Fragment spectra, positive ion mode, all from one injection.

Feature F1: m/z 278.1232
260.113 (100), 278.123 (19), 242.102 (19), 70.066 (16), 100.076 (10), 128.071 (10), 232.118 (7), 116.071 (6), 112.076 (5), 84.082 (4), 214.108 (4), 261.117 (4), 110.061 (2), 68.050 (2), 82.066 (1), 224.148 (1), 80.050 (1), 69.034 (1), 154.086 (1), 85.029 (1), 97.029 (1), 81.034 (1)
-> C11H20NO7+; most likely C11H19NO7 as [M+H]+. No structure assigned. Likely class: Carboxylic acids and derivatives. RT = 9.0 min.
Peaks: 278.123: C11H20NO7+ precursor; 260.113: C11H18NO6+ loss of H2O; 242.102: C11H16NO5+ loss of 2 H2O; 232.118: C10H18NO5+ loss of CH2O2; 128.071: C6H10NO2+; 116.071: C5H10NO2+; 112.076: C6H10NO+; 100.076: C5H10NO+; 84.082: C5H10N+; 70.066: C4H8N+
Candidates for C11H19NO7 [M+H]+, with the chance of each: O=C(CN1CCCC1C(=O)O)C(O)C(O)C(O)CO: 0.16; N-(1-Deoxy-1-fructosyl)proline, O=C(O)C1CCCN1CC1(O)OC(CO)C(O)C1O: 0.15; O=C(O)C1CCCN1CC1(O)OCC(O)C(O)C1O: 0.09; other: 0.60

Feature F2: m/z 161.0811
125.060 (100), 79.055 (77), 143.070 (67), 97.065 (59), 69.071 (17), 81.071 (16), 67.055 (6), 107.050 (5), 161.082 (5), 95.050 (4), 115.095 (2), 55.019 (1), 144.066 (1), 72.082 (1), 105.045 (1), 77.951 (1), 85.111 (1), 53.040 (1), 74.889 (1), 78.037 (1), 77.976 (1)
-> C7H13O4+; most likely C7H12O4 as [M+H]+. No structure assigned. RT = 9.2 min.
Peaks: 161.082: C7H13O4+ precursor; 143.070: C7H11O3+ loss of H2O; 125.060: C7H9O2+ loss of 2 H2O; 107.050: C7H7O+ loss of 3 H2O; 97.065: C6H9O+ loss of CH2O2 + H2O; 95.050: C6H7O+ loss of CH6O3; 81.071: C6H9+ loss of CH4O4; 79.055: C6H7+ loss of CH6O4; 69.071: C5H9+ loss of C2H4O4; 67.055: C5H7+ loss of C2H6O4

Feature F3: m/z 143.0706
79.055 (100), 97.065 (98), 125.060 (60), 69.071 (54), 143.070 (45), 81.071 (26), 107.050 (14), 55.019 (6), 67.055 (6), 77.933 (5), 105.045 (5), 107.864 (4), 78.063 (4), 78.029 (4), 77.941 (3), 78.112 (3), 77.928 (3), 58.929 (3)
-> Composition C7H11O3+; not identified further. Co-elutes with F2, which gives this ion as a fragment: possibly formed in the source. RT = 9.2 min.
Peaks: 143.070: C7H11O3+ precursor; 125.060: C7H9O2+ loss of H2O; 107.050: C7H7O+ loss of 2 H2O; 97.065: C6H9O+ loss of CH2O2; 81.071: C6H9+ loss of CH2O3; 79.055: C6H7+ loss of CH2O2 + H2O; 69.071: C5H9+ loss of C2H2O3; 67.055: C5H7+ loss of C2H4O3; 55.019: C3H3O+ loss of C4H8O2

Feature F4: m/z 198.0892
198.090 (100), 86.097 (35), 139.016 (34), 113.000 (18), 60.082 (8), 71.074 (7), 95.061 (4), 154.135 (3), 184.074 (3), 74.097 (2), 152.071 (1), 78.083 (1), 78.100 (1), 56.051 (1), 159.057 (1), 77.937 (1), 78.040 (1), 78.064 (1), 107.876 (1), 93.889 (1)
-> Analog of Phosphocholine (C[N+](C)(C)CCOP(=O)([O-])O); mass difference +14.0157, +CH2. 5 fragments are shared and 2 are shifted. That gives C6H16NO4P ([M+H]+). Suggests one more CH2 (methylated form or homolog). The link is tentative. RT = 9.3 min.
Peaks: 198.090: C6H17NO4P+ precursor; 139.016: C3H8O4P+ loss of C3H9N; 113.000: CH6O4P+ loss of C5H11N; 86.097: C5H12N+; 74.097: C4H12N+; 60.082: C3H10N+; 56.051: C3H6N+

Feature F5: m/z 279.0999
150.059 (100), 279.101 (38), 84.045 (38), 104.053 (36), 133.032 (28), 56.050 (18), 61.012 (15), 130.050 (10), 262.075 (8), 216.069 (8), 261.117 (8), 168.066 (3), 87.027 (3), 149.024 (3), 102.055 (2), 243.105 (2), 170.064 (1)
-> gamma-Glutamylmethionine, C10H18N2O5S, [M+H]+, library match (level 2). SMILES CSCCC(N=C(O)CCC(N)C(=O)O)C(=O)O. (Organic acids and derivatives / Carboxylic acids and derivatives). RT = 9.3 min.
Peaks: 279.101: C10H19N2O5S+ precursor; 262.075: C10H16NO5S+ loss of NH3; 216.069: C9H14NO3S+ loss of CH5NO2; 170.064: C8H12NOS+; 168.066: C8H10NO3+; 150.059: C5H12NO2S+; 133.032: C5H9O2S+ from *C(CCSC)C(=O)O; 130.050: C5H8NO3+; 104.053: C4H10NS+; 102.055: C4H8NO2+ from *CCC(N)C(=O)O; 87.027: C4H7S+; 84.045: C4H6NO+; 61.012: C2H5S+; 56.050: C3H6N+

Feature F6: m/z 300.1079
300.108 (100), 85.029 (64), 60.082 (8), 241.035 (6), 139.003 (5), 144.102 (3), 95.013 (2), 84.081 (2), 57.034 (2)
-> C13H18NO7+; most likely C13H17NO7 as [M+H]+. No structure assigned. RT = 9.5 min.
Peaks: 300.108: C13H18NO7+ precursor; 241.035: C10H9O7+ loss of C3H9N; 144.102: C7H14NO2+; 85.029: C4H5O2+; 60.082: C3H10N+

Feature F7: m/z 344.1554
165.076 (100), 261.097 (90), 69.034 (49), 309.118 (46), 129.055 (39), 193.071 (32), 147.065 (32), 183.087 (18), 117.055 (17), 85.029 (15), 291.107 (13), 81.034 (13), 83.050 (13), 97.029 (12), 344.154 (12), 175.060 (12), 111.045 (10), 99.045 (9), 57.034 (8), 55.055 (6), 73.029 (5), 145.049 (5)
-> C12H26NO10+; most likely C12H22O10 as [M+NH4]+. No structure assigned. RT = 9.6 min.
Peaks: 344.154: C12H26NO10+ precursor; 309.118: C12H21O9+ loss of H2O + NH3; 291.107: C12H19O8+ loss of 2 H2O + NH3; 261.097: C11H17O7+ loss of CH9NO3; 193.071: C7H13O6+; 183.087: C6H15O6+; 175.060: C7H11O5+; 165.076: C6H13O5+; 147.065: C6H11O4+; 145.049: C6H9O4+; 129.055: C6H9O3+; 117.055: C5H9O3+; 111.045: C6H7O2+; 99.045: C5H7O2+; 97.029: C5H5O2+; 85.029: C4H5O2+; 83.050: C5H7O+; 81.034: C5H5O+; 73.029: C3H5O2+; 69.034: C4H5O+; 57.034: C3H5O+; 55.055: C4H7+

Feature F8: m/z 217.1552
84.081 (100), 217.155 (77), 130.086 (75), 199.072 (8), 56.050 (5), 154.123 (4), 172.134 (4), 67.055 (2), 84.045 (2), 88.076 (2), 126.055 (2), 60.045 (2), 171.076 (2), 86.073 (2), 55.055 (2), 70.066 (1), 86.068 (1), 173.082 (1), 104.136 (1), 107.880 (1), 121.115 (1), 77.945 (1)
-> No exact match. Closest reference: N-Methyllysine, CNCCCCC(N)C(=O)O ([M+H]+ 161.1285), shifted by +56.0262 (+C3H4O). 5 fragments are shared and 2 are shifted. That gives C10H20N2O3 ([M+H]+). The link is tentative. RT = 9.6 min.
Peaks: 217.155: C10H21N2O3+ precursor; 172.134: C9H18NO2+ loss of CH3NO; 154.123: C9H16NO+ loss of CH5NO2; 130.086: C6H12NO2+ loss of C4H9NO; 84.081: C5H10N+; 70.066: C4H8N+; 67.055: C5H7+; 56.050: C3H6N+

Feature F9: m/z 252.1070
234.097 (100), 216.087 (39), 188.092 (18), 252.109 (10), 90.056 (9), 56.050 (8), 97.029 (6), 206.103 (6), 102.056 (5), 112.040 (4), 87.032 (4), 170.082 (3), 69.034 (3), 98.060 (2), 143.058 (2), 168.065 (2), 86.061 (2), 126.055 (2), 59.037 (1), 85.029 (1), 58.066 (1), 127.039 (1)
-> C9H18NO7+; most likely C9H17NO7 as [M+H]+. No structure assigned. Likely class: Carboxylic acids and derivatives. RT = 10.1 min.
Peaks: 252.109: C9H18NO7+ precursor; 234.097: C9H16NO6+ loss of H2O; 216.087: C9H14NO5+ loss of 2 H2O; 206.103: C8H16NO5+ loss of CH2O2; 188.092: C8H14NO4+ loss of CH2O2 + H2O; 112.040: C5H6NO2+; 102.056: C4H8NO2+; 97.029: C5H5O2+; 90.056: C3H8NO2+; 56.050: C3H6N+
Candidates for C9H17NO7 [M+H]+, with the chance of each: N-(1-Deoxy-1-fructosyl)alanine, CC(NCC1(O)OC(CO)C(O)C1O)C(=O)O: 0.21; N-(1-deoxy-fructopyranos-1-yl)-alanine betaine, CC(NCC1(O)OCC(O)C(O)C1O)C(=O)O: 0.16; CC(NC(C=O)C(O)C(O)C(O)CO)C(=O)O: 0.14; CC(NCC(=O)C(O)C(O)C(O)CO)C(=O)O: 0.04; other: 0.45

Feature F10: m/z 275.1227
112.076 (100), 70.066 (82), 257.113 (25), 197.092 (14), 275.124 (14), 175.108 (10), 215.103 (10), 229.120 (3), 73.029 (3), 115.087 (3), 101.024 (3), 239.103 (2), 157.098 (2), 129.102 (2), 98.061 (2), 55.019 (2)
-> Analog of 2,5-Bis(acetylamino)pentanoic acid (CC(=O)NCCCC(NC(C)=O)C(=O)O); mass difference +58.0055, +C2H2O2. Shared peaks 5, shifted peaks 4. Likely C11H18N2O6, observed as [M+H]+. The link is tentative. RT = 10.1 min.
Peaks: 275.124: C11H19N2O6+ precursor; 257.113: C11H17N2O5+ loss of H2O; 229.120: C10H17N2O4+ loss of CH2O2; 215.103: C9H15N2O4+ loss of C2H4O2; 197.092: C9H13N2O3+ loss of C2H6O3; 175.108: C7H15N2O3+; 157.098: C7H13N2O2+; 129.102: C6H13N2O+; 115.087: C5H11N2O+; 112.076: C6H10NO+; 70.066: C4H8N+

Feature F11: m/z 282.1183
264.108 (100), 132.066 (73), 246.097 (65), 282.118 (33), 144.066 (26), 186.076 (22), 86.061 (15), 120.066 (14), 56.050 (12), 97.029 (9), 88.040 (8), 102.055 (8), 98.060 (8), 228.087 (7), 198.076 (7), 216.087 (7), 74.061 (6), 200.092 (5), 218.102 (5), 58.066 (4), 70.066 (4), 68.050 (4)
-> C10H20NO8+; most likely C10H19NO8 as [M+H]+. No structure assigned. Likely class: Carboxylic acids and derivatives. RT = 10.2 min.
Peaks: 282.118: C10H20NO8+ precursor; 264.108: C10H18NO7+ loss of H2O; 246.097: C10H16NO6+ loss of 2 H2O; 228.087: C10H14NO5+ loss of 3 H2O; 218.102: C9H16NO5+ loss of CH2O2 + H2O; 216.087: C9H14NO5+ loss of CH6O3; 200.092: C9H14NO4+ loss of CH6O4; 198.076: C9H12NO4+ loss of CH8O4; 186.076: C8H12NO4+ loss of C2H8O4; 144.066: C6H10NO3+; 132.066: C5H10NO3+; 120.066: C4H10NO3+; 102.055: C4H8NO2+; 98.060: C5H8NO+; 97.029: C5H5O2+; 88.040: C3H6NO2+; 86.061: C4H8NO+; 74.061: C3H8NO+; 70.066: C4H8N+; 58.066: C3H8N+; 56.050: C3H6N+
Candidates for C10H19NO8 [M+H]+, with the chance of each: N-(1-Deoxy-1-fructosyl)threonine, CC(O)C(NCC1(O)OC(CO)C(O)C1O)C(=O)O: 0.09; CC(O)C(NCC1(O)OCC(O)C(O)C1O)C(=O)O: 0.05; CC(O)C(NCC(=O)C(O)C(O)C(O)CO)C(=O)O: 0.05; other: 0.81

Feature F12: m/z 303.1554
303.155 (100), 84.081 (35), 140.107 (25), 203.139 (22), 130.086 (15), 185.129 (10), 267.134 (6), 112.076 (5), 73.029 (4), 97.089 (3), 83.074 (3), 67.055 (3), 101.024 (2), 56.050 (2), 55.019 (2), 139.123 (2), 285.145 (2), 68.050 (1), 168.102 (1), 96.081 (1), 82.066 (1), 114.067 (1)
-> Composition C13H23N2O6+; not identified further. Likely class: Carboxylic acids and derivatives. RT = 10.2 min.
Peaks: 303.155: C13H23N2O6+ precursor; 285.145: C13H21N2O5+ loss of H2O; 267.134: C13H19N2O4+ loss of 2 H2O; 203.139: C9H19N2O3+; 185.129: C9H17N2O2+; 140.107: C8H14NO+; 139.123: C8H15N2+; 130.086: C6H12NO2+; 112.076: C6H10NO+; 101.024: C4H5O3+; 84.081: C5H10N+; 73.029: C3H5O2+; 67.055: C5H7+; 56.050: C3H6N+; 55.019: C3H3O+

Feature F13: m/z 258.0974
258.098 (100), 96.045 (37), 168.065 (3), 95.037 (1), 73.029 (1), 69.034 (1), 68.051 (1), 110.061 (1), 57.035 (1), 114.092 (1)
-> Ion formula probably C11H16NO6+. Another ion of the same compound would help confirm this. RT = 10.2 min.
Peaks: 258.098: C11H16NO6+ precursor; 168.065: C8H10NO3+ loss of C3H6O3; 96.045: C5H6NO+

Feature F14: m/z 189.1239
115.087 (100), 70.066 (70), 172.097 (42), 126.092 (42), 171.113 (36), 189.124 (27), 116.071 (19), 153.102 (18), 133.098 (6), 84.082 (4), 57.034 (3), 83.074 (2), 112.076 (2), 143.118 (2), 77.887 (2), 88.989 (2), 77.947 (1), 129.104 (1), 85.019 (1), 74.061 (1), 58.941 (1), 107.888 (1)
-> Level 3: related to the [M+H]+ ion of 3-hydroxybutyroyl ornithine, CC(O)CC(=O)NC(CCCN)C(=O)O, with -CH2O (-30.0106 Da). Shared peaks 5, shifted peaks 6. So [M+H]+ of C8H16N2O3. The link is tentative. RT = 10.3 min.
Peaks: 189.124: C8H17N2O3+ precursor; 172.097: C8H14NO3+ loss of NH3; 171.113: C8H15N2O2+ loss of H2O; 153.102: C8H13N2O+ loss of 2 H2O; 133.098: C5H13N2O2+ loss of C3H4O; 126.092: C7H12NO+ loss of CH5NO2; 116.071: C5H10NO2+ loss of C3H7NO; 115.087: C5H11N2O+ loss of C3H6O2; 112.076: C6H10NO+ loss of C2H7NO2; 70.066: C4H8N+; 57.034: C3H5O+

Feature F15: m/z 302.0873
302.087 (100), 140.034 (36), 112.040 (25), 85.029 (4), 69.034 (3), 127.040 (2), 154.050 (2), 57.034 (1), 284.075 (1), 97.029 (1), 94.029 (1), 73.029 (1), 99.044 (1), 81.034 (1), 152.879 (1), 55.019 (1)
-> C12H16NO8+; most likely C12H15NO8 as [M+H]+. No structure assigned. RT = 10.3 min.
Peaks: 302.087: C12H16NO8+ precursor; 154.050: C7H8NO3+; 140.034: C6H6NO3+; 127.040: C6H7O3+; 112.040: C5H6NO2+; 85.029: C4H5O2+; 69.034: C4H5O+; 57.034: C3H5O+
Candidates for C12H15NO8 [M+H]+, with the chance of each: O=C(O)c1cn(C2OC(CO)C(O)C(O)C2O)ccc1=O (in silico): 0.10; O=C(O)c1cnccc1OC1OC(CO)C(O)C(O)C1O: 0.07; other: 0.83

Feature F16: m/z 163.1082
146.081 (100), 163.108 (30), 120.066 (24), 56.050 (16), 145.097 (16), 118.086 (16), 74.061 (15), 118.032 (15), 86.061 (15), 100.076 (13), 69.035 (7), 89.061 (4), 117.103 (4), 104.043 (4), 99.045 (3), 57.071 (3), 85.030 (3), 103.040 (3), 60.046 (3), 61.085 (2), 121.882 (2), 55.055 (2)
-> C6H15N2O3+; most likely C6H14N2O3 as [M+H]+. No structure assigned. RT = 10.3 min.
Peaks: 163.108: C6H15N2O3+ precursor; 146.081: C6H12NO3+ loss of NH3; 145.097: C6H13N2O2+ loss of H2O; 120.066: C4H10NO3+ loss of C2H5N; 118.086: C5H12NO2+ loss of CH3NO; 100.076: C5H10NO+ loss of CH5NO2; 89.061: C4H9O2+ loss of C2H6N2O; 86.061: C4H8NO+ loss of C2H7NO2; 74.061: C3H8NO+ loss of C3H7NO2; 69.035: C4H5O+ loss of C2H10N2O2; 56.050: C3H6N+
Candidates for C6H14N2O3 [M+H]+, with the chance of each: 2-(2-aminoethylamino)-3-hydroxybutanoic acid, CC(O)C(NCCN)C(=O)O: 0.33; CC(N)NC(C(=O)O)C(C)O (in silico): 0.10; other: 0.57

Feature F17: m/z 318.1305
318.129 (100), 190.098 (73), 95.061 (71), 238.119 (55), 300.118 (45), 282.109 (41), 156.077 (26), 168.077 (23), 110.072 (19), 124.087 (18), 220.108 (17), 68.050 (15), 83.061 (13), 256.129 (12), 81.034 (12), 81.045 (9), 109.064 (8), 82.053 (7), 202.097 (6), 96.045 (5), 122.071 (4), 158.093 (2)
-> C12H20N3O7+; most likely C12H19N3O7 as [M+H]+. No structure assigned. Likely class: Carboxylic acids and derivatives. RT = 10.4 min.
Peaks: 318.129: C12H20N3O7+ precursor; 300.118: C12H18N3O6+ loss of H2O; 282.109: C12H16N3O5+ loss of 2 H2O; 256.129: C11H18N3O4+ loss of CH2O3; 238.119: C11H16N3O3+ loss of CH4O4; 220.108: C11H14N3O2+ loss of CH6O5; 202.097: C11H12N3O+; 190.098: C10H12N3O+; 168.077: C7H10N3O2+; 156.077: C6H10N3O2+; 124.087: C6H10N3+; 122.071: C6H8N3+; 110.072: C5H8N3+; 96.045: C5H6NO+; 95.061: C5H7N2+; 83.061: C4H7N2+; 81.045: C4H5N2+; 81.034: C5H5O+; 68.050: C4H6N+
Candidates for C12H19N3O7 [M+H]+, with the chance of each: <small>D</small>-Fructose-<small>L</small>-histidine, O=C(O)C(Cc1cnc[nH]1)NCC(=O)C(O)C(O)C(O)CO: 0.20; N-(1-Deoxy-1-fructosyl)histidine, O=C(O)C(Cc1c[nH]cn1)NCC1(O)OC(CO)C(O)C1O: 0.12; O=C(O)C(Cc1cnc[nH]1)NCC1(O)OCC(O)C(O)C1O: 0.05; other: 0.63

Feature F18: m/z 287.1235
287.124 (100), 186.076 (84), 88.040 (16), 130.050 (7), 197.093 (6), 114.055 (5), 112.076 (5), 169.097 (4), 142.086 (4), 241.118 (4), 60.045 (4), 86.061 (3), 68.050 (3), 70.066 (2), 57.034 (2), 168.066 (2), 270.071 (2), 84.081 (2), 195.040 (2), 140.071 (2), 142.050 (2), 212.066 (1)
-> Composition C12H19N2O6+; not identified further. Likely class: Carboxylic acids and derivatives. RT = 10.5 min.
Peaks: 287.124: C12H19N2O6+ precursor; 241.118: C11H17N2O4+ loss of CH2O2; 197.093: C9H13N2O3+ loss of C3H6O3; 186.076: C8H12NO4+; 169.097: C8H13N2O2+; 142.086: C7H12NO2+; 130.050: C5H8NO3+; 114.055: C5H8NO2+; 112.076: C6H10NO+; 88.040: C3H6NO2+; 60.045: C2H6NO+

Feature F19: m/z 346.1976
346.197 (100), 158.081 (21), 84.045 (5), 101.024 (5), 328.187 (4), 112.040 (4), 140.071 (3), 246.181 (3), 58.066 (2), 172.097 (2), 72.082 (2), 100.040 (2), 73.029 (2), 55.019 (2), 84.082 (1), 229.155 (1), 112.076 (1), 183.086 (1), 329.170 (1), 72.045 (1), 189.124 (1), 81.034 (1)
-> C15H28N3O6+; most likely C15H27N3O6 as [M+H]+. No structure assigned. Likely class: Carboxylic acids and derivatives. RT = 10.5 min.
Peaks: 346.197: C15H28N3O6+ precursor; 329.170: C15H25N2O6+ loss of NH3; 328.187: C15H26N3O5+ loss of H2O; 246.181: C11H24N3O3+; 229.155: C11H21N2O3+; 183.086: C6H15O6+; 172.097: C8H14NO3+; 158.081: C7H12NO3+; 140.071: C7H10NO2+; 112.076: C6H10NO+; 112.040: C5H6NO2+; 101.024: C4H5O3+; 100.040: C4H6NO2+; 84.082: C5H10N+; 84.045: C4H6NO+; 73.029: C3H5O2+; 72.082: C4H10N+; 58.066: C3H8N+; 55.019: C3H3O+
Candidates for C15H27N3O6 [M+H]+, with the chance of each: O=C(O)CCC(=O)NCCCCNCCCNC(=O)CCC(=O)O (in silico): 0.22; other: 0.78

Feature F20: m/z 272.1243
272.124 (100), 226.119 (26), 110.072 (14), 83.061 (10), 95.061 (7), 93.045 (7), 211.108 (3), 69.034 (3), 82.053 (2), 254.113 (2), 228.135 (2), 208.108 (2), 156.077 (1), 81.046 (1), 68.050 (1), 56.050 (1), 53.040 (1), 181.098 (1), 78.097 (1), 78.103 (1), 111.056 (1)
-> Composition C11H18N3O5+; not identified further. Likely class: Carboxylic acids and derivatives. RT = 10.7 min.
Peaks: 272.124: C11H18N3O5+ precursor; 254.113: C11H16N3O4+ loss of H2O; 228.135: C10H18N3O3+ loss of CO2; 226.119: C10H16N3O3+ loss of CH2O2; 211.108: C10H15N2O3+ loss of CH3NO2; 208.108: C10H14N3O2+ loss of CH2O2 + H2O; 156.077: C6H10N3O2+; 110.072: C5H8N3+; 95.061: C5H7N2+; 93.045: C5H5N2+; 83.061: C4H7N2+; 81.046: C4H5N2+; 69.034: C4H5O+; 68.050: C4H6N+

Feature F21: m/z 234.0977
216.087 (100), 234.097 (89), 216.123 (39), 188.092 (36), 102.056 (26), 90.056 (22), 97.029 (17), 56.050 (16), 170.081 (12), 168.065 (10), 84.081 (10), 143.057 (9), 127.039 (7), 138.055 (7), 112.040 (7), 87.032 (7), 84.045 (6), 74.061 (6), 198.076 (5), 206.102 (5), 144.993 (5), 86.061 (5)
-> Composition C9H16NO6+; not identified further. Likely class: Carboxylic acids and derivatives. RT = 10.7 min.
Peaks: 234.097: C9H16NO6+ precursor; 216.087: C9H14NO5+ loss of H2O; 206.102: C8H16NO5+ loss of CO; 198.076: C9H12NO4+ loss of 2 H2O; 188.092: C8H14NO4+ loss of CH2O2; 170.081: C8H12NO3+ loss of CH2O2 + H2O; 168.065: C8H10NO3+ loss of CH6O3; 138.055: C7H8NO2+ loss of C2H8O4; 127.039: C6H7O3+; 112.040: C5H6NO2+; 102.056: C4H8NO2+; 97.029: C5H5O2+; 90.056: C3H8NO2+; 86.061: C4H8NO+; 84.081: C5H10N+; 84.045: C4H6NO+; 74.061: C3H8NO+; 56.050: C3H6N+

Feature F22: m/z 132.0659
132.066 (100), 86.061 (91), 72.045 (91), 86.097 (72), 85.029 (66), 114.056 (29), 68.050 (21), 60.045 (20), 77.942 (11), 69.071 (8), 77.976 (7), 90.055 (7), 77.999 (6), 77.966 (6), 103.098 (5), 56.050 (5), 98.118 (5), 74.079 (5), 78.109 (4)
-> Composition C5H10NO3+; not identified further. RT = 10.7 min.
Peaks: 132.066: C5H10NO3+ precursor; 114.056: C5H8NO2+ loss of H2O; 90.055: C3H8NO2+ loss of C2H2O; 86.061: C4H8NO+ loss of CH2O2; 85.029: C4H5O2+ loss of CH5NO; 72.045: C3H6NO+ loss of C2H4O2; 68.050: C4H6N+ loss of CH2O2 + H2O; 60.045: C2H6NO+ loss of C3H4O2; 56.050: C3H6N+ loss of C2H4O3
Candidates for C5H11NO4 [M+H-H2O]+, with the chance of each: 3-amino-5-(hydroxymethyl)oxolane-2,4-diol, NC1C(O)OC(CO)C1O: 0.07; 4-amino-4-deoxy-arabinopyranose, NC1COC(O)C(O)C1O: 0.06; 3-amino-2,4,5-trihydroxypentanal, NC(C(O)C=O)C(O)CO: 0.04; other: 0.83

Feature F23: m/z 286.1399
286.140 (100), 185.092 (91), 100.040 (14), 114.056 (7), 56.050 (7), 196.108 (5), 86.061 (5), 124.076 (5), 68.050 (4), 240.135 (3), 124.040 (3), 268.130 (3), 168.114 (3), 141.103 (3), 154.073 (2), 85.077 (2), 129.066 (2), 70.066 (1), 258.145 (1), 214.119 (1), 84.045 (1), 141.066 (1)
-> Composition C12H20N3O5+; not identified further. Likely class: Carboxylic acids and derivatives. RT = 10.8 min.
Peaks: 286.140: C12H20N3O5+ precursor; 196.108: C9H14N3O2+ loss of C3H6O3; 185.092: C8H13N2O3+; 124.076: C7H10NO+; 114.056: C5H8NO2+; 100.040: C4H6NO2+; 86.061: C4H8NO+; 68.050: C4H6N+; 56.050: C3H6N+
Candidates for C12H21N3O6 [M+H-H2O]+, with the chance of each: Nicotianamine, NC(CCNC(CCN1CCC1C(=O)O)C(=O)O)C(=O)O: 0.30; other: 0.70

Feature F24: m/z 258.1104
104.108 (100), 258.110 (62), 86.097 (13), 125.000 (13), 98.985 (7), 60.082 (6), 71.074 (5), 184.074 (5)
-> Unknown. RT = 11.1 min

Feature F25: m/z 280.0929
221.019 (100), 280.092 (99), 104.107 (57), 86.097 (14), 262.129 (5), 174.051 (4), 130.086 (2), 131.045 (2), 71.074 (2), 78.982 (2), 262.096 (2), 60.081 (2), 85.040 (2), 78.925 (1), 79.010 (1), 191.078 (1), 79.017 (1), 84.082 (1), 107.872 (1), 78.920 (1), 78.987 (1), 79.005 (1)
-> Glycero-3-phosphocholine, C[N+](C)(C)CCOP(=O)([O-])OCC(O)CO; C8H20NO6P, [M+Na]+. No standard was run. Likely class: Glycerophospholipids. RT = 11.1 min.
Peaks: 280.092: C8H20NNaO6P+ precursor; 221.019: C5H11NaO6P+ from *CCOP(=O)([O-])OCC(O)CO; 104.107: C5H14NO+ choline; 86.097: C5H12N+
Candidates for C8H20NO6P [M+Na]+, with the chance of each: Glycero-3-phosphocholine, C[N+](C)(C)CCOP(=O)([O-])OCC(O)CO: 0.97; other: 0.03

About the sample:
Organism: Homo sapiens
Acquired on: Thermo Q Exactive HF hybrid Orbitrap
Material: feces
Time: infancy
Clinical group: peanut allergic
This injection: chromatography: HILIC; SeQuant ZIC-pHILIC (150 x 2.1 mm,5um); allergic infant: Allergic infant
Project: Stool global metabolite levels in peanut allergy (Part 2)
Accession: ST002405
